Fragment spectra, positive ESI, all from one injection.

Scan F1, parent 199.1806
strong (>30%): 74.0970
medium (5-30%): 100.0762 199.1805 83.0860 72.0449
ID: Fragment formulas: 100.0762 C5H10NO+, 83.0860 C6H11+, 74.0970 C4H12N+, 72.0449 C3H6NO+. Likely formula C11H22N2O ([M+H]+, ion C11H23N2O+). Class: Organic carbonic acids and derivatives. (p = 0.96). Retention 6 s.
Chance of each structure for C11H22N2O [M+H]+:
- 3-cyclohexyl-1,1-diethylurea, CCN(CC)C(=O)NC1CCCCC1 20%
- none of these 80%

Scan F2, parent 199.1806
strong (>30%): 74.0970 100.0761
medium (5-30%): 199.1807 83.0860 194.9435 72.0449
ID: Peaks explained: 100.0761 C5H10NO+, 74.0970 C4H12N+. Likely formula C11H22N2O ([M+H]+, ion C11H23N2O+). Class: Organic carbonic acids and derivatives. (p = 0.95). Retention 70 s.
Chance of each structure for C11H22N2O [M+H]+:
- 3-cyclohexyl-1,1-diethylurea, CCN(CC)C(=O)NC1CCCCC1 20%
- none of these 80%

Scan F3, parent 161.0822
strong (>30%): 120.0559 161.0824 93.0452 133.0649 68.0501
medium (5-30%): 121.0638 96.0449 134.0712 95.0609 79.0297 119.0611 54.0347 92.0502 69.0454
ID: Fragments: 120.0559 C6H6N3+, 95.0609 C5H7N2+, 93.0452 C5H5N2+, 68.0501 C4H6N+. The ion is C8H9N4+. (p = 1.00). Retention 15 s.

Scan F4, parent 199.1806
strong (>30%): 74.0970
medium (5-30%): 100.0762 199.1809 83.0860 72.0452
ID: Fragments: 100.0762 C5H10NO+, 83.0860 C6H11+, 74.0970 C4H12N+. Likely formula C11H22N2O ([M+H]+, ion C11H23N2O+). Class: Organic carbonic acids and derivatives. (p = 0.96). Retention 12 s.
Chance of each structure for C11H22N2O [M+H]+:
- 3-cyclohexyl-1,1-diethylurea, CCN(CC)C(=O)NC1CCCCC1 20%
- none of these 80%

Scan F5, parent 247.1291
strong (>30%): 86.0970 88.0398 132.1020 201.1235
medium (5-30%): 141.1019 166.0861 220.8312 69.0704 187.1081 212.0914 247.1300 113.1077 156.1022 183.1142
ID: Marker ions: 86.0970 leucine/isoleucine immonium. Level 3: C10H18N2O5 | [M+H]+ | aspartylleucine or isomer | CC(C)CC(NC(=O)C(N)CC(=O)O)C(=O)O. Belongs to Carboxylic acids and derivatives. Retention 71 s.

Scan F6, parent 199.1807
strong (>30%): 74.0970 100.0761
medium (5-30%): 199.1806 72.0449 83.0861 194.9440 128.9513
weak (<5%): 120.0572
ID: Main product ions: 100.0761 C5H10NO+, 83.0861 C6H11+, 74.0970 C4H12N+, 72.0449 C3H6NO+. Likely formula C11H22N2O ([M+H]+, ion C11H23N2O+). Class: Organic carbonic acids and derivatives. (p = 0.95). Retention 75 s.
Chance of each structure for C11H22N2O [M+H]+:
- 3-cyclohexyl-1,1-diethylurea, CCN(CC)C(=O)NC1CCCCC1 20%
- none of these 80%

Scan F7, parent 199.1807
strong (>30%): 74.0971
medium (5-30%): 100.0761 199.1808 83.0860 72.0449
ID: Fragments: 100.0761 C5H10NO+, 83.0860 C6H11+, 74.0971 C4H12N+. Likely formula C11H22N2O ([M+H]+, ion C11H23N2O+). Class: Organic carbonic acids and derivatives. (p = 0.96). Retention 53 s.
Chance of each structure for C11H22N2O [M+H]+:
- 3-cyclohexyl-1,1-diethylurea, CCN(CC)C(=O)NC1CCCCC1 20%
- none of these 80%

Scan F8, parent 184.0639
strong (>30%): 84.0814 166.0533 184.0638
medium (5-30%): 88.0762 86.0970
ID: Likely formula C5H13NO4S ([M+H]+, ion C5H14NO4S+). Class: Organic sulfonic acids and derivatives. (p = 0.99). Retention 39 s.
Chance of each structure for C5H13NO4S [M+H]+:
- CN(C)C(CO)CS(=O)(=O)O (in silico) 13%
- 3-(dimethylamino)-2-hydroxypropane-1-sulfonic acid, CN(C)CC(O)CS(=O)(=O)O (in silico) 4%
- none of these 83%

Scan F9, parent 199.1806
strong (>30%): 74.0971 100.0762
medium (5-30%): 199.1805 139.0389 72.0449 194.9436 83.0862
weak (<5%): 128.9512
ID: Peaks explained: 100.0762 C5H10NO+, 74.0971 C4H12N+. Likely formula C11H22N2O ([M+H]+, ion C11H23N2O+). Class: Organic carbonic acids and derivatives. (p = 0.94). Retention 91 s.
Chance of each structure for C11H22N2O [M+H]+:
- 3-cyclohexyl-1,1-diethylurea, CCN(CC)C(=O)NC1CCCCC1 20%
- none of these 80%

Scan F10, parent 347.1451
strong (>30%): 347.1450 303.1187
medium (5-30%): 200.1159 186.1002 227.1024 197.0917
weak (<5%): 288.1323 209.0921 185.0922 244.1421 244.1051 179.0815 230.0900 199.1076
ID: Fragment formulas: 303.1187 C12H19N2O7+, 227.1024 C10H15N2O4+, 209.0921 C10H13N2O3+, 199.1076 C9H15N2O3+, 197.0917 C9H13N2O3+, 185.0922 C8H13N2O3+. C14H22N2O8, [M+H]+: Porphyra-334 or an isomer (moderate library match). C1(=NCC(=O)O)CC(O)(CO)CC(NC(C(=O)O)C(C)O)=C1OC. Class: Organic acids and derivatives / Carboxylic acids and derivatives. Retention 51 s.

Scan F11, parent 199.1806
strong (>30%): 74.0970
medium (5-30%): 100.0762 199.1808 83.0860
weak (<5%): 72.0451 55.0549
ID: Likely formula C11H22N2O ([M+H]+, ion C11H23N2O+). Class: Organic carbonic acids and derivatives. (p = 0.96). Retention 59 s.
Chance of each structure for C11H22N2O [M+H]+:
- 3-cyclohexyl-1,1-diethylurea, CCN(CC)C(=O)NC1CCCCC1 20%
- none of these 80%

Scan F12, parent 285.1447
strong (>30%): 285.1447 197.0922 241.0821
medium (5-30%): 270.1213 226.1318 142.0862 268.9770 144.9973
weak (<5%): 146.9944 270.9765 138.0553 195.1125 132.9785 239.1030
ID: C13H20N2O5, seen as [M+H]+. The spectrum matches Palythene, CC=CNC1=C(OC)C(=NCC(=O)O)CC(O)(CO)C1 (MSI level 2). Ambiguous: CCC=NC1=C(OC)C(=NCC(=O)O)CC(O)(CO)C1 fits too. Class: Organic acids and derivatives > Carboxylic acids and derivatives. Retention 50 s.

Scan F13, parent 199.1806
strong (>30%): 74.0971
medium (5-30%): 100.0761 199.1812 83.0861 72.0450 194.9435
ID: Fragments: 100.0761 C5H10NO+, 83.0861 C6H11+, 74.0971 C4H12N+, 72.0450 C3H6NO+. Likely formula C11H22N2O ([M+H]+, ion C11H23N2O+). Class: Organic carbonic acids and derivatives. (p = 0.95). Retention 23 s.
Chance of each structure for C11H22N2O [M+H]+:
- 3-cyclohexyl-1,1-diethylurea, CCN(CC)C(=O)NC1CCCCC1 20%
- none of these 80%

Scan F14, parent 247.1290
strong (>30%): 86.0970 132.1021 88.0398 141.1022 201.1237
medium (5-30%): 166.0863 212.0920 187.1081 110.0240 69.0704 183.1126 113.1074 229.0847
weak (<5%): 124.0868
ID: Main product ions: 132.1021 C6H14NO2+, 88.0398 C3H6NO2+, 86.0970 C5H12N+. [M+H]+ of C10H18N2O5. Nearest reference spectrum aspartylleucine, CC(C)CC(NC(=O)C(N)CC(=O)O)C(=O)O; the fit is partial, so an isomer is as likely. (Carboxylic acids and derivatives). Retention 77 s.

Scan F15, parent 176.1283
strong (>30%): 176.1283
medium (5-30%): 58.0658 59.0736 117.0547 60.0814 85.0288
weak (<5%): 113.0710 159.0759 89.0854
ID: The ion is C8H18NO3+. Class: Organonitrogen compounds. (p = 0.99). Retention 46 s.
Chance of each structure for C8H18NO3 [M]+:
- [(2R)-2-hydroxy-4-methoxy-4-oxobutyl]-trimethylazanium, COC(=O)CC(O)C[N+](C)(C)C 8%
- COC(=O)C(C[N+](C)(C)C)OC (in silico) 7%
- (3-carboxy-2-methoxypropyl)-trimethylazanium, COC(CC(=O)O)C[N+](C)(C)C 3%
- none of these 82%

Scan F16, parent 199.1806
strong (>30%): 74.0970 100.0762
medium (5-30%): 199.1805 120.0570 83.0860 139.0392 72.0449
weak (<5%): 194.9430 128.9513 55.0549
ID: Fragment formulas: 100.0762 C5H10NO+, 83.0860 C6H11+, 74.0970 C4H12N+. Likely formula C11H22N2O ([M+H]+, ion C11H23N2O+). Class: Organic carbonic acids and derivatives. (p = 0.94). Retention 80 s.
Chance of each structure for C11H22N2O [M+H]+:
- 3-cyclohexyl-1,1-diethylurea, CCN(CC)C(=O)NC1CCCCC1 20%
- none of these 80%

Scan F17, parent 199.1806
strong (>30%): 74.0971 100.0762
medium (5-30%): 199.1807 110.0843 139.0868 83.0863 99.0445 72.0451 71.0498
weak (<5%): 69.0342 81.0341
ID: Fragment formulas: 100.0762 C5H10NO+, 83.0863 C6H11+, 74.0971 C4H12N+, 72.0451 C3H6NO+, 71.0498 C4H7O+, 69.0342 C4H5O+. Likely formula C11H22N2O ([M+H]+, ion C11H23N2O+). Class: Organic carbonic acids and derivatives. (p = 0.91). Retention 48 s.
Chance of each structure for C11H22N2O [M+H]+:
- 3-cyclohexyl-1,1-diethylurea, CCN(CC)C(=O)NC1CCCCC1 20%
- none of these 80%

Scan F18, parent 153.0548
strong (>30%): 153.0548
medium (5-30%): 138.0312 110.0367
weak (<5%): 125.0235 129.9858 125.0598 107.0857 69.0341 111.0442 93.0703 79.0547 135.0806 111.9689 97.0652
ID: Main product ions: 125.0598 C7H9O2+, 125.0235 C6H5O3+, 111.0442 C6H7O2+, 69.0341 C4H5O+. The ion is C8H9O3+. (p = 1.00). Retention 94 s.
Chance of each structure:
- Ortho-Vanillin, COc1cccc(C=O)c1O as [M+H]+ 8%
- 3-(hydroxymethyl)-6-methoxybenzene-1,2-diol, COc1ccc(CO)c(O)c1O as [M+H-H2O]+ 4%
- none of these 88%

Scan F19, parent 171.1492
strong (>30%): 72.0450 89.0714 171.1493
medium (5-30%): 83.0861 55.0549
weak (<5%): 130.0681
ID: Main product ions: 89.0714 C3H9N2O+, 72.0450 C3H6NO+. Likely formula C9H18N2O ([M+H]+, ion C9H19N2O+). (p = 0.90). Retention 4 s.
Chance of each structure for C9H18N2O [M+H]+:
- 3-Cyclohexyl-1,1-dimethylurea, CN(C)C(=O)NC1CCCCC1 14%
- none of these 86%

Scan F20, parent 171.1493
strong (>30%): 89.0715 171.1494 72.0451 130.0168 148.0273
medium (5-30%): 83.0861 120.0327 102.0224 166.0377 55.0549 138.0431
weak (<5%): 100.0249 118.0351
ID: Fragments: 89.0715 C3H9N2O+, 83.0861 C6H11+, 72.0451 C3H6NO+, 55.0549 C4H7+. Likely formula C9H18N2O ([M+H]+, ion C9H19N2O+). (p = 0.98). Retention 32 s.
Chance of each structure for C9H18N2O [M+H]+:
- 3-Cyclohexyl-1,1-dimethylurea, CN(C)C(=O)NC1CCCCC1 20%
- none of these 80%

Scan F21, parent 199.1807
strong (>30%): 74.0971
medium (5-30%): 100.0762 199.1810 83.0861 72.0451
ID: Peaks explained: 100.0762 C5H10NO+, 83.0861 C6H11+, 74.0971 C4H12N+, 72.0451 C3H6NO+. Likely formula C11H22N2O ([M+H]+, ion C11H23N2O+). Class: Organic carbonic acids and derivatives. (p = 0.95). Retention 28 s.
Chance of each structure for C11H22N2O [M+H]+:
- 3-cyclohexyl-1,1-diethylurea, CCN(CC)C(=O)NC1CCCCC1 20%
- none of these 80%

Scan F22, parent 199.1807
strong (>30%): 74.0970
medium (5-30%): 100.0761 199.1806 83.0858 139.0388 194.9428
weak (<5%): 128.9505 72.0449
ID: Fragment formulas: 100.0761 C5H10NO+, 74.0970 C4H12N+. Likely formula C11H22N2O ([M+H]+, ion C11H23N2O+). Class: Organic carbonic acids and derivatives. (p = 0.94). Retention 102 s.
Chance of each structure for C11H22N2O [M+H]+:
- 3-cyclohexyl-1,1-diethylurea, CCN(CC)C(=O)NC1CCCCC1 20%
- none of these 80%

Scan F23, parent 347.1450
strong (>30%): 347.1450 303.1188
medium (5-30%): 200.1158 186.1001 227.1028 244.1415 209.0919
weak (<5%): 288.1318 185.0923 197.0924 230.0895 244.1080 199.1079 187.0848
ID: Peaks explained: 303.1188 C12H19N2O7+, 227.1028 C10H15N2O4+, 209.0919 C10H13N2O3+, 199.1079 C9H15N2O3+, 197.0924 C9H13N2O3+, 185.0923 C8H13N2O3+. [M+H]+ of Porphyra-334 (C14H22N2O8); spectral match. COC1=C(NC(C(=O)O)C(C)O)CC(O)(CO)CC1=NCC(=O)O. (Organic acids and derivatives / Carboxylic acids and derivatives). Retention 40 s.

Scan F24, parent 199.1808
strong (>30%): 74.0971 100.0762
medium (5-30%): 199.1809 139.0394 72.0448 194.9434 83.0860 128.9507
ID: Assigned ions: 100.0762 C5H10NO+, 74.0971 C4H12N+. Likely formula C11H22N2O ([M+H]+, ion C11H23N2O+). Class: Organic carbonic acids and derivatives. (p = 0.95). Retention 108 s.
Chance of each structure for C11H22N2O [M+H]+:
- 3-cyclohexyl-1,1-diethylurea, CCN(CC)C(=O)NC1CCCCC1 20%
- none of these 80%

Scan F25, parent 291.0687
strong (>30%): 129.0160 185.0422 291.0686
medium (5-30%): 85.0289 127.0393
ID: Fragment formulas: 185.0422 C6H10NaO5+, 129.0160 C3H6NaO4+, 127.0393 C6H7O3+, 85.0289 C4H5O2+. Likely formula C9H16O9 ([M+Na]+, ion C9H16NaO9+). (p = 1.00). Retention 44 s.
Chance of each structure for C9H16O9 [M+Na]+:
- 2-(beta-mannosyl)-glyceric acid, O=C(O)C(CO)OC1OC(CO)C(O)C(O)C1O 16%
- beta-mannosylglycerate, O=C(OC1OC(CO)C(O)C(O)C1O)C(O)CO 4%
- none of these 80%

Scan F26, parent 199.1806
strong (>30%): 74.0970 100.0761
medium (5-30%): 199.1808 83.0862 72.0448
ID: Fragments: 100.0761 C5H10NO+, 74.0970 C4H12N+. Likely formula C11H22N2O ([M+H]+, ion C11H23N2O+). Class: Organic carbonic acids and derivatives. (p = 0.96). Retention 64 s.
Chance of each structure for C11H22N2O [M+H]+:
- 3-cyclohexyl-1,1-diethylurea, CCN(CC)C(=O)NC1CCCCC1 20%
- none of these 80%

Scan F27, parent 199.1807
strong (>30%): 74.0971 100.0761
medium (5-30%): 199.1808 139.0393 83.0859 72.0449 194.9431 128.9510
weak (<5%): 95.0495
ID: Fragments: 100.0761 C5H10NO+, 83.0859 C6H11+, 74.0971 C4H12N+. Likely formula C11H22N2O ([M+H]+, ion C11H23N2O+). Class: Organic carbonic acids and derivatives. (p = 0.94). Retention 97 s.
Chance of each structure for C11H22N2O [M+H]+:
- 3-cyclohexyl-1,1-diethylurea, CCN(CC)C(=O)NC1CCCCC1 20%
- none of these 80%

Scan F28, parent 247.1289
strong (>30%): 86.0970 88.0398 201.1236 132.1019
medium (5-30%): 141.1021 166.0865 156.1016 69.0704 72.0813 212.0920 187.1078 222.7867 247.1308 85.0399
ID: [M+H]+ of C10H18N2O5. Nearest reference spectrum aspartylleucine, CC(C)CC(NC(=O)C(N)CC(=O)O)C(=O)O; the fit is partial, so an isomer is as likely. Compound class: Carboxylic acids and derivatives. Retention 66 s.

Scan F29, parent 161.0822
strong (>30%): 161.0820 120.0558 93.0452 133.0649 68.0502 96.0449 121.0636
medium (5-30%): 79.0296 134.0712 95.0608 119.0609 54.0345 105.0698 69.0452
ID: Fragment formulas: 120.0558 C6H6N3+, 93.0452 C5H5N2+, 68.0502 C4H6N+. The ion is C8H9N4+. (p = 1.00). Retention 10 s.

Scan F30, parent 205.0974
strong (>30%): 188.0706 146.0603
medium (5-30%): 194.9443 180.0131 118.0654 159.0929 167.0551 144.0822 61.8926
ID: Assigned ions: 188.0706 C11H10NO2+, 159.0929 C10H11N2+, 146.0603 C9H8NO+, 144.0822 C10H10N+, 118.0654 C8H8N+. Neutral formula C11H12N2O2 ([M+H]+); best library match Tryptophan, SMILES NC(Cc1c[nH]c2ccccc12)C(=O)O. The isomer O=C(O)CNCc1c[nH]c2ccccc12 fits about as well. (Organoheterocyclic compounds > Indoles and derivatives). Retention 108 s.

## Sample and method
Source given for the study: environmental samples
Instrument: Q Exactive HF
Preparation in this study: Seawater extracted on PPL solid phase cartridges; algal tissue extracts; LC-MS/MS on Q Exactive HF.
Material: algal tissue extract
Setting: kelp forest site 1
Project: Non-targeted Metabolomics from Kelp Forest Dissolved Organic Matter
